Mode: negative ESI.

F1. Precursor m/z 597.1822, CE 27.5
597.182|100 precursor; 165.056|81 C9H9O3-; 150.032|71 C8H6O3-•; 195.066|30 C10H11O4-; 461.145|28; 337.092|21
87.009|19 C3H3O3-; 149.025|15 C8H5O3-; 111.009|14 C5H3O3-; 579.171|12
What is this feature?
The ion is C27H33O15-. (p = 0.95).

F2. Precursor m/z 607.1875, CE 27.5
161.024|100 C9H5O3-; 607.187|81 precursor; 133.029|32 C8H5O2-; 135.045|14 C8H7O2-; 179.035|10 C9H7O4-; 445.134|8
59.014|7 C2H3O2-; 71.014|5 C3H3O2-; 89.024|4; 162.028|4
Which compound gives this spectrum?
Ion C25H35O17-, likely [M-H]- of C25H36O17; structure open. (p = 0.99).

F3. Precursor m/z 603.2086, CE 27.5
161.024|100 C9H5O3-; 603.202|35; 179.035|34 C9H7O4-; 133.029|29 C8H5O2-; 135.045|29 C8H7O2-; 341.087|29
506.142|26; 59.014|21 C2H3O2-; 71.014|17 C3H3O2-; 61.988|14
Best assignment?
The ion is C30H35O13-. (p = 0.99).

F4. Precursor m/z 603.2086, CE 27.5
161.024|100 C9H5O3-; 603.202|35; 179.035|34 C9H7O4-; 133.029|29 C8H5O2-; 135.045|29 C8H7O2-; 341.087|29
506.142|26; 59.014|21 C2H3O2-; 71.014|17 C3H3O2-; 61.988|14
What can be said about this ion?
The ion is C30H35O13-. (p = 0.99).

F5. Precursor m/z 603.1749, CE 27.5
96.960|100 HO4S-; 603.174|88 precursor; 79.957|34; 95.952|11; 305.070|8 C12H17O7S-; 163.007|6 C5H7O4S-
449.112|6; 59.014|5 C2H3O2-; 465.108|5 C18H25O12S-; 225.114|4
What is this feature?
Ion C26H35O14S-, likely [M-H]- of C26H36O14S; structure open. (p = 0.92).

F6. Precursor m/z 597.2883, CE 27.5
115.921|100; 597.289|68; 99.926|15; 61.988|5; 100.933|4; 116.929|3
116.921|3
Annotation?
Unassigned.

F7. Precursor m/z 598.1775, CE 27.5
61.988|100; 183.066|10 C9H11O4-; 139.040|4 C7H7O3-; 65.040|4
Best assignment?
The ion is best explained as C26H32NO15-.

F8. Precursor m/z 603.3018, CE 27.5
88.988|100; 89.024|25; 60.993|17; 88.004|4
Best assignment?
Not annotated.

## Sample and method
Source given for the study: Forsythia viridissima
Instrument: Q Exactive
Study: Reference metabolome of Forsythia viridissima, several tissues, redundant spectra removed
